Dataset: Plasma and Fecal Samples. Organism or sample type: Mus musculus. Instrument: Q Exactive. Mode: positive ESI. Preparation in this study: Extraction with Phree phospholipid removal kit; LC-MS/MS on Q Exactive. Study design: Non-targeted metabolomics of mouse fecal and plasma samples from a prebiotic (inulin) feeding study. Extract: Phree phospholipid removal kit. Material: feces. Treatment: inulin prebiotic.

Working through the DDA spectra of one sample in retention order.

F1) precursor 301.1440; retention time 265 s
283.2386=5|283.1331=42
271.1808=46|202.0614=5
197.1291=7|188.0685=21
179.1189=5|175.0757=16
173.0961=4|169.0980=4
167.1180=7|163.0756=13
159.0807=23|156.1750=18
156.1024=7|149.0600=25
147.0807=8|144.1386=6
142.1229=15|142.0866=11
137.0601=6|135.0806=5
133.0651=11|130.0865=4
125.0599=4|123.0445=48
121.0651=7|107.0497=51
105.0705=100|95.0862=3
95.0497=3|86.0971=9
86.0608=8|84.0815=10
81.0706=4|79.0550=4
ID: Composition C18H21O4+; not identified further. Estimated probability 0.99.
Structure candidates, most likely first: CC(CC1=CC(=O)C(=O)C=C1)C(C)Cc1ccc(O)c(O)c1 as [M+H]+ (0.10); 4-Hydroxyenterodiol, OCC(Cc1cccc(O)c1)C(CO)Cc1ccc(O)c(O)c1 as [M+H-H2O]+ (0.04); 2-Hydroxyenterodiol, OCC(Cc1cccc(O)c1)C(CO)Cc1cccc(O)c1O as [M+H-H2O]+ (0.03); not listed (0.83)
Peak formulas, by exact mass: m/z 283.1331 C18H19O3+ (H2O lost); m/z 175.0757 C11H11O2+ (C7H10O2 lost); m/z 173.0961 C12H13O+ (C6H8O3 lost); m/z 163.0756 C10H11O2+ (C8H10O2 lost); m/z 159.0807 C11H11O+ (C7H10O3 lost); m/z 149.0600 C9H9O2+ (C9H12O2 lost); m/z 147.0807 C10H11O+ (C8H10O3 lost); m/z 137.0601 C8H9O2+ (C10H12O2 lost); m/z 135.0806 C9H11O+ (C9H10O3 lost); m/z 133.0651 C9H9O+ (C9H12O3 lost); m/z 123.0445 C7H7O2+ (C11H14O2 lost); m/z 121.0651 C8H9O+ (C10H12O3 lost); m/z 107.0497 C7H7O+ (C11H14O3 lost); m/z 105.0705 C8H9+ (C10H12O4 lost); m/z 81.0706 C6H9+; m/z 79.0550 C6H7+

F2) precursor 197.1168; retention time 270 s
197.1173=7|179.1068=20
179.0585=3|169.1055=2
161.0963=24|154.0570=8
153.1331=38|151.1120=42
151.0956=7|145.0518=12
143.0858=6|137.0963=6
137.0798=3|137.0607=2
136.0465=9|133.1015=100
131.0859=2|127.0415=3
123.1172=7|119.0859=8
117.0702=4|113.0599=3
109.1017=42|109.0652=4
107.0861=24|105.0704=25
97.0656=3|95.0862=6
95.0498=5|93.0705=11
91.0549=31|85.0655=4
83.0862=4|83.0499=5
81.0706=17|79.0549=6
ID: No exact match. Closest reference: 3-hydroxy-4-decenoic acid, CCCCCC=CC(O)CC(=O)O ([M+H-H2O]+ 169.1223), shifted by +27.9949 (+CO). That gives C11H17O3+. The link is tentative.
Peak formulas, by exact mass: m/z 197.1173 precursor; m/z 179.1068 C11H15O2+ (H2O lost); m/z 161.0963 C11H13O+ (2 H2O lost); m/z 151.1120 C10H15O+ (CH2O2 lost); m/z 137.0963 C9H13O+ (C2H4O2 lost); m/z 137.0607 C8H9O2+ (C3H8O lost); m/z 133.1015 C10H13+ (CH2O2 + H2O lost); m/z 131.0859 C10H11+ (CH6O3 lost); m/z 123.1172 C9H15+ (C2H2O3 lost); m/z 113.0599 C6H9O2+ (C5H8O lost); m/z 109.1017 C8H13+ (C3H4O3 lost); m/z 109.0652 C7H9O+ (C4H8O2 lost); m/z 107.0861 C8H11+ (C3H6O3 lost); m/z 105.0704 C8H9+ (C3H8O3 lost); m/z 97.0656 C6H9O+ (C5H8O2 lost); m/z 95.0862 C7H11+ (C4H6O3 lost); m/z 95.0498 C6H7O+ (C5H10O2 lost); m/z 93.0705 C7H9+ (C4H8O3 lost); m/z 91.0549 C7H7+ (C4H10O3 lost); m/z 85.0655 C5H9O+ (C6H8O2 lost); m/z 83.0862 C6H11+ (C5H6O3 lost); m/z 83.0499 C5H7O+ (C6H10O2 lost); m/z 81.0706 C6H9+ (C5H8O3 lost); m/z 79.0549 C6H7+ (C5H10O3 lost)

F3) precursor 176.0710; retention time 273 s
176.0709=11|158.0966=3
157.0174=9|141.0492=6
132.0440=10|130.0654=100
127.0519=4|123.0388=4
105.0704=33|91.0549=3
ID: Likely formula C10H9NO2 ([M+H]+, ion C10H10NO2+). Estimated probability 0.90.
Peak formulas, by exact mass: m/z 176.0709 precursor; m/z 132.0440 C8H6NO+ (C2H4O lost); m/z 130.0654 C9H8N+ (CH2O2 lost); m/z 105.0704 C8H9+ (C2HNO2 lost)

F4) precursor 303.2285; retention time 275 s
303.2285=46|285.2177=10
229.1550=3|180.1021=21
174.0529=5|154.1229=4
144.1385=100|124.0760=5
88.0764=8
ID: Likely formula C15H30N2O4 ([M+H]+, ion C15H31N2O4+). Class: Carboxylic acids and derivatives. Estimated probability 0.99.
Peak formulas, by exact mass: m/z 303.2285 precursor; m/z 285.2177 C15H29N2O3+ (H2O lost); m/z 154.1229 C9H16NO+ (C6H15NO3 lost); m/z 144.1385 C8H18NO+ (C7H13NO3 lost); m/z 124.0760 C7H10NO+ (C8H21NO3 lost); m/z 88.0764 C4H10NO+

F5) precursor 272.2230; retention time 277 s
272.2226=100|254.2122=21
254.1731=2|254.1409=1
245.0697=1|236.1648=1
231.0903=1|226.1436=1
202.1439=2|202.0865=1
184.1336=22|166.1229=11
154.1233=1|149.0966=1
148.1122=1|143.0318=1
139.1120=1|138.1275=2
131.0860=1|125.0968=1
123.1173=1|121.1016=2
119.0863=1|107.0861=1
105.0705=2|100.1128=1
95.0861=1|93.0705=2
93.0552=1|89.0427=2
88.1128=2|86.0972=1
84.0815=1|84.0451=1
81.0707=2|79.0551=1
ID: Likely formula C15H29NO3 ([M+H]+, ion C15H30NO3+). Estimated probability 0.91.
Structure candidates for C15H29NO3 [M+H]+, most likely first: CCC(C)CNC(=O)CCCCCCCCC(=O)O (in silico) (0.11); CCCCCNC(=O)CCCCCCCCC(=O)O (in silico) (0.04); not listed (0.85)
Peak formulas, by exact mass: m/z 272.2226 precursor; m/z 254.2122 C15H28NO2+ (H2O lost); m/z 202.1439 C10H20NO3+ (C5H10 lost); m/z 184.1336 C10H18NO2+ (C5H12O lost); m/z 149.0966 C10H13O+ (C5H17NO2 lost); m/z 148.1122 C10H14N+ (C5H16O3 lost); m/z 139.1120 C9H15O+ (C6H15NO2 lost); m/z 138.1275 C9H16N+ (C6H14O3 lost); m/z 121.1016 C9H13+ (C6H17NO3 lost); m/z 107.0861 C8H11+ (C7H19NO3 lost); m/z 105.0705 C8H9+ (C7H21NO3 lost); m/z 95.0861 C7H11+ (C8H19NO3 lost); m/z 93.0705 C7H9+ (C8H21NO3 lost); m/z 88.1128 C5H14N+ (C10H16O3 lost); m/z 86.0972 C5H12N+ (C10H18O3 lost); m/z 84.0815 C5H10N+ (C10H20O3 lost); m/z 81.0707 C6H9+ (C9H21NO3 lost); m/z 79.0551 C6H7+ (C9H23NO3 lost)

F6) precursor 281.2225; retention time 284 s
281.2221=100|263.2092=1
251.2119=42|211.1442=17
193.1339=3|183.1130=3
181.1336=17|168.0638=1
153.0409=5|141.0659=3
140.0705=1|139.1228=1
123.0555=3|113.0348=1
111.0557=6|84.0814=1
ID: Composition C16H29N2O2+; not identified further. Estimated probability 0.93.
Peak formulas, by exact mass: m/z 281.2221 precursor; m/z 251.2119 C15H27N2O+ (CH2O lost); m/z 211.1442 C11H19N2O2+ (C5H10 lost); m/z 193.1339 C11H17N2O+ (C5H12O lost); m/z 183.1130 C9H15N2O2+ (C7H14 lost); m/z 181.1336 C10H17N2O+ (C6H12O lost); m/z 141.0659 C6H9N2O2+ (C10H20 lost); m/z 123.0555 C6H7N2O+ (C10H22O lost); m/z 111.0557 C5H7N2O+ (C11H22O lost)

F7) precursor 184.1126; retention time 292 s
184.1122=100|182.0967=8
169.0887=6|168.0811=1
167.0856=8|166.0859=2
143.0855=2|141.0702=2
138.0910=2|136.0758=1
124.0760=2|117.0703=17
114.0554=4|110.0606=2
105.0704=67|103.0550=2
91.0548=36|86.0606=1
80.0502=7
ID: Composition C13H14N+; not identified further. Estimated probability 0.99.
Peak formulas, by exact mass: m/z 184.1122 precursor; m/z 167.0856 C13H11+ (NH3 lost); m/z 117.0703 C9H9+ (C4H5N lost); m/z 105.0704 C8H9+ (C5H5N lost); m/z 91.0548 C7H7+ (C6H7N lost); m/z 80.0502 C5H6N+ (C8H8 lost)

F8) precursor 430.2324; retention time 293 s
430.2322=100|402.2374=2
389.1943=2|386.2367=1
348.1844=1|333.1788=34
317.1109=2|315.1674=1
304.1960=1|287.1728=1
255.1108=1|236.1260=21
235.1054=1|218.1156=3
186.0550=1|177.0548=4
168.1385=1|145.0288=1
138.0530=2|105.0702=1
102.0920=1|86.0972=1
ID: Likely formula C21H33N3O5 ([M+Na]+, ion C21H33N3NaO5+). Estimated probability 0.93.
Peak formulas, by exact mass: m/z 430.2322 precursor; m/z 402.2374 C20H33N3NaO4+ (CO lost); m/z 333.1788 C16H26N2NaO4+ (C5H7NO lost); m/z 317.1109 C14H18N2NaO5+ (C7H15N lost); m/z 236.1260 C11H19NNaO3+ (C10H14N2O2 lost); m/z 218.1156 C11H17NNaO2+; m/z 177.0548 C10H9O3+; m/z 138.0530 C5H9NNaO2+

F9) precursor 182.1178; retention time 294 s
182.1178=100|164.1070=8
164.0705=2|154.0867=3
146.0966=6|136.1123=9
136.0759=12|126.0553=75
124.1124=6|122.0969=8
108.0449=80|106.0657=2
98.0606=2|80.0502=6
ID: Likely formula C10H15NO2 ([M+H]+, ion C10H16NO2+). Estimated probability 0.96.
Peak formulas, by exact mass: m/z 182.1178 precursor; m/z 164.1070 C10H14NO+ (H2O lost); m/z 146.0966 C10H12N+ (2 H2O lost); m/z 136.1123 C9H14N+ (CH2O2 lost); m/z 136.0759 C8H10NO+ (C2H6O lost); m/z 126.0553 C6H8NO2+ (C4H8 lost); m/z 124.1124 C8H14N+ (C2H2O2 lost); m/z 122.0969 C8H12N+ (C2H4O2 lost); m/z 108.0449 C6H6NO+ (C4H10O lost); m/z 80.0502 C5H6N+ (C5H10O2 lost)

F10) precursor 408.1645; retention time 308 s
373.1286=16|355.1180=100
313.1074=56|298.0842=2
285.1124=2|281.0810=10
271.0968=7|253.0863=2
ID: Likely formula C20H22O8 ([M+NH4]+, ion C20H26NO8+). Estimated probability 0.98.
Structure candidates for C20H22O8 [M+NH4]+, most likely first: COc1cc(CCC(=O)O)cc(-c2cc(CCC(=O)O)cc(OC)c2O)c1O (0.19); not listed (0.81)
Peak formulas, by exact mass: m/z 373.1286 C20H21O7+ (H2O + NH3 lost); m/z 355.1180 C20H19O6+ (2 H2O + NH3 lost); m/z 313.1074 C18H17O5+ (C2H9NO3 lost); m/z 281.0810 C17H13O4+ (C3H13NO4 lost); m/z 271.0968 C16H15O4+ (C4H11NO4 lost)

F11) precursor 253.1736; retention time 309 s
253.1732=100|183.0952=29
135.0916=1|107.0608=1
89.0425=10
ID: Composition C14H25N2S+; not identified further. Estimated probability 0.99.
Structure candidates for C14H24N2S [M+H]+, most likely first: CCC(CC)N(CCCSC)c1ccccn1 (in silico) (0.13); not listed (0.87)
Peak formulas, by exact mass: m/z 253.1732 precursor; m/z 183.0952 C9H15N2S+ (C5H10 lost); m/z 89.0425 C4H9S+ (C10H16N2 lost)

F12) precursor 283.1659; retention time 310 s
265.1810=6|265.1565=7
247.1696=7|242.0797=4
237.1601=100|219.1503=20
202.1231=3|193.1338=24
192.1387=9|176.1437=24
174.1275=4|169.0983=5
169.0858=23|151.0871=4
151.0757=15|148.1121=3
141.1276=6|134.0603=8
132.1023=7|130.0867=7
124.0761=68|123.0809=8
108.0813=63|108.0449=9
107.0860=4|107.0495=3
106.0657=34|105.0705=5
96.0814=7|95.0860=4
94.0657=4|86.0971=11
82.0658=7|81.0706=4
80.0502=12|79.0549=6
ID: Tentative composition C14H23N2O4+. Class: Carboxylic acids and derivatives. Estimated probability 0.78.
Peak formulas, by exact mass: m/z 265.1565 C14H21N2O3+ (H2O lost); m/z 237.1601 C13H21N2O2+ (CH2O2 lost); m/z 219.1503 C13H19N2O+ (CH2O2 + H2O lost); m/z 193.1338 C11H17N2O+ (C3H6O3 lost); m/z 192.1387 C12H18NO+ (C2H5NO3 lost); m/z 176.1437 C12H18N+ (C2H5NO4 lost); m/z 174.1275 C12H16N+ (C2H7NO4 lost); m/z 169.0983 C8H13N2O2+ (C6H10O2 lost); m/z 169.0858 C9H13O3+ (C5H10N2O lost); m/z 151.0871 C8H11N2O+ (C6H12O3 lost); m/z 151.0757 C9H11O2+ (C5H12N2O2 lost); m/z 141.1276 C9H17O+ (C5H6N2O3 lost); m/z 134.0603 C8H8NO+ (C6H15NO3 lost); m/z 132.1023 C6H14NO2+ (C8H9NO2 lost); m/z 130.0867 C6H12NO2+ (C8H11NO2 lost); m/z 124.0761 C7H10NO+ (C7H13NO3 lost); m/z 123.0809 C8H11O+ (C6H12N2O3 lost); m/z 108.0813 C7H10N+ (C7H13NO4 lost); m/z 108.0449 C6H6NO+ (C8H17NO3 lost); m/z 106.0657 C7H8N+ (C7H15NO4 lost); m/z 105.0705 C8H9+ (C6H14N2O4 lost); m/z 96.0814 C6H10N+ (C8H13NO4 lost); m/z 95.0860 C7H11+ (C7H12N2O4 lost); m/z 94.0657 C6H8N+ (C8H15NO4 lost); m/z 86.0971 C5H12N+ (C9H11NO4 lost); m/z 82.0658 C5H8N+; m/z 80.0502 C5H6N+; m/z 79.0549 C6H7+

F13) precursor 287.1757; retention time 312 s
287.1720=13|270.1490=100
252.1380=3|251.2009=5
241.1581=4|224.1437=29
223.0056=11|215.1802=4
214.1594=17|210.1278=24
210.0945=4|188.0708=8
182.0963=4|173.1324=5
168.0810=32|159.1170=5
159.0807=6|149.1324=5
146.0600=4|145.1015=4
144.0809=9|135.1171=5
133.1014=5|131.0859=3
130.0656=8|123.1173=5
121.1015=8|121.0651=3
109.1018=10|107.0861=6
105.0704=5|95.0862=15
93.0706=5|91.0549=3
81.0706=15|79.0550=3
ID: Composition C17H23N2O2+; not identified further. Estimated probability 0.99.
Structure candidates for C17H22N2O2 [M+H]+, most likely first: CCCCCC1NC(C(=O)O)Cc2c1[nH]c1ccccc21 (0.10); not listed (0.90)
Peak formulas, by exact mass: m/z 270.1490 C17H20NO2+ (NH3 lost); m/z 224.1437 C16H18N+ (CH5NO2 lost); m/z 214.1594 C15H20N+ (C2H3NO2 lost); m/z 210.1278 C15H16N+ (C2H7NO2 lost); m/z 188.0708 C11H10NO2+ (C6H13N lost); m/z 182.0963 C13H12N+ (C4H11NO2 lost); m/z 173.1324 C13H17+ (C4H6N2O2 lost); m/z 168.0810 C12H10N+ (C5H13NO2 lost); m/z 159.1170 C12H15+ (C5H8N2O2 lost); m/z 159.0807 C11H11O+ (C6H12N2O lost); m/z 149.1324 C11H17+ (C6H6N2O2 lost); m/z 145.1015 C11H13+ (C6H10N2O2 lost); m/z 144.0809 C10H10N+ (C7H13NO2 lost); m/z 135.1171 C10H15+ (C7H8N2O2 lost); m/z 133.1014 C10H13+ (C7H10N2O2 lost); m/z 130.0656 C9H8N+ (C8H15NO2 lost); m/z 123.1173 C9H15+ (C8H8N2O2 lost); m/z 121.1015 C9H13+ (C8H10N2O2 lost); m/z 109.1018 C8H13+ (C9H10N2O2 lost); m/z 107.0861 C8H11+ (C9H12N2O2 lost); m/z 105.0704 C8H9+ (C9H14N2O2 lost); m/z 95.0862 C7H11+ (C10H12N2O2 lost); m/z 93.0706 C7H9+ (C10H14N2O2 lost); m/z 81.0706 C6H9+

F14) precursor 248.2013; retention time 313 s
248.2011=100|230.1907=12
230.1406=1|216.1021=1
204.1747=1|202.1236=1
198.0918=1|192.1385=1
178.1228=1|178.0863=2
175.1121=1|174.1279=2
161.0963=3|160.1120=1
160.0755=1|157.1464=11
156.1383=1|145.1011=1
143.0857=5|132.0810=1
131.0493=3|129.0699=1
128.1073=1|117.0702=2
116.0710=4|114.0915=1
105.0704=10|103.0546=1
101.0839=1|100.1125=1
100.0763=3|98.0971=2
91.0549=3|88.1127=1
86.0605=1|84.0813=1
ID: Likely formula C16H25NO ([M+H]+, ion C16H26NO+). Class: Benzene and substituted derivatives. Estimated probability 0.96.
Peak formulas, by exact mass: m/z 248.2011 precursor; m/z 230.1907 C16H24N+ (H2O lost); m/z 204.1747 C14H22N+ (C2H4O lost); m/z 192.1385 C12H18NO+ (C4H8 lost); m/z 178.1228 C11H16NO+ (C5H10 lost); m/z 175.1121 C12H15O+ (C4H11N lost); m/z 174.1279 C12H16N+ (C4H10O lost); m/z 161.0963 C11H13O+ (C5H13N lost); m/z 160.1120 C11H14N+ (C5H12O lost); m/z 156.1383 C9H18NO+ (C7H8 lost); m/z 145.1011 C11H13+ (C5H13NO lost); m/z 132.0810 C9H10N+ (C7H16O lost); m/z 131.0493 C9H7O+ (C7H19N lost); m/z 129.0699 C10H9+ (C6H17NO lost); m/z 128.1073 C7H14NO+ (C9H12 lost); m/z 117.0702 C9H9+ (C7H17NO lost); m/z 114.0915 C6H12NO+ (C10H14 lost); m/z 105.0704 C8H9+ (C8H17NO lost); m/z 103.0546 C8H7+ (C8H19NO lost); m/z 100.1125 C6H14N+ (C10H12O lost); m/z 100.0763 C5H10NO+ (C11H16 lost); m/z 98.0971 C6H12N+ (C10H14O lost); m/z 91.0549 C7H7+ (C9H19NO lost); m/z 88.1127 C5H14N+ (C11H12O lost); m/z 86.0605 C4H8NO+ (C12H18 lost); m/z 84.0813 C5H10N+ (C11H16O lost)

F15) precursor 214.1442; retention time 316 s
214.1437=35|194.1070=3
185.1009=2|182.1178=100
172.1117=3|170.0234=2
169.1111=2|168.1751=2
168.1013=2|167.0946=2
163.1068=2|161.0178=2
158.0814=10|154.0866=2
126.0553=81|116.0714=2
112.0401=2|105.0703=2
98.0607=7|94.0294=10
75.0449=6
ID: Composition C11H20NO3+; not identified further. Estimated probability 0.99.
Peak formulas, by exact mass: m/z 214.1437 precursor; m/z 182.1178 C10H16NO2+ (CH4O lost); m/z 158.0814 C7H12NO3+ (C4H8 lost); m/z 126.0553 C6H8NO2+ (C5H12O lost); m/z 98.0607 C5H8NO+ (C6H12O2 lost); m/z 94.0294 C5H4NO+ (C6H16O2 lost); m/z 75.0449 C3H7O2+ (C8H13NO lost)

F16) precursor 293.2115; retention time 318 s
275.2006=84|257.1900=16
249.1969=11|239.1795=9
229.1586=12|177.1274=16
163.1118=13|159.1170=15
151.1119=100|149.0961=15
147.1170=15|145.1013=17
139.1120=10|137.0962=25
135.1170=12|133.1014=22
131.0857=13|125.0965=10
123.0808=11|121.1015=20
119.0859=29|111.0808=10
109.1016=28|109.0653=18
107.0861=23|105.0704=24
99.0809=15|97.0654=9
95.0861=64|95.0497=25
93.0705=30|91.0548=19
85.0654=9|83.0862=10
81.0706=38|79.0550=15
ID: No annotation.

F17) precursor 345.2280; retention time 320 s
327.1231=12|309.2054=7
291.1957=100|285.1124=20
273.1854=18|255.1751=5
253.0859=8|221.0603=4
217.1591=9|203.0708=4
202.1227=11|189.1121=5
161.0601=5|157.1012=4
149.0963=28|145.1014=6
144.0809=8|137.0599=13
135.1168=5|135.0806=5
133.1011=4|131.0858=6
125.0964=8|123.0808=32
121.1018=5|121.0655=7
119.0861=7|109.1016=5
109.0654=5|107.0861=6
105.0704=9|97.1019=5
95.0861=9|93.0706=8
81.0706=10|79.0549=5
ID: Likely formula C18H32O6 ([M+H]+, ion C18H33O6+). Estimated probability 0.93.
Structure candidates for C18H32O6 [M+H]+, most likely first: delta14-9-PhytoF, CCC(O)C=CC(O)C1CC(O)C(CCCCCCCC(=O)O)O1 (0.10); delta14-10-PhytoF, CCC(O)C=CC1OC(C(O)CCCCCCCC(=O)O)CC1O (0.05); FA 18:2+4O, CCC(O)C1CC(O)C(C=CC(O)CCCCCCCC(=O)O)O1 (0.05); not listed (0.80)
Peak formulas, by exact mass: m/z 309.2054 C18H29O4+ (2 H2O lost); m/z 291.1957 C18H27O3+ (3 H2O lost); m/z 273.1854 C18H25O2+ (H8O4 lost); m/z 255.1751 C18H23O+ (H10O5 lost); m/z 217.1591 C15H21O+ (C3H12O5 lost); m/z 189.1121 C9H17O4+ (C9H16O2 lost); m/z 161.0601 C10H9O2+ (C8H24O4 lost); m/z 157.1012 C12H13+ (C6H20O6 lost); m/z 149.0963 C10H13O+ (C8H20O5 lost); m/z 145.1014 C11H13+; m/z 137.0599 C8H9O2+; m/z 135.1168 C10H15+; m/z 135.0806 C9H11O+; m/z 133.1011 C10H13+; m/z 131.0858 C10H11+; m/z 125.0964 C8H13O+; m/z 123.0808 C8H11O+; m/z 121.1018 C9H13+; m/z 121.0655 C8H9O+; m/z 119.0861 C9H11+; m/z 109.1016 C8H13+; m/z 109.0654 C7H9O+; m/z 107.0861 C8H11+; m/z 105.0704 C8H9+; m/z 97.1019 C7H13+; m/z 95.0861 C7H11+; m/z 93.0706 C7H9+; m/z 81.0706 C6H9+; m/z 79.0549 C6H7+

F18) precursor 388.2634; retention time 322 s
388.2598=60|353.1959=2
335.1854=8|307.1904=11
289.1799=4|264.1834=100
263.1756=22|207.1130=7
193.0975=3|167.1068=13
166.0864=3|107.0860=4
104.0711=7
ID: No annotation.
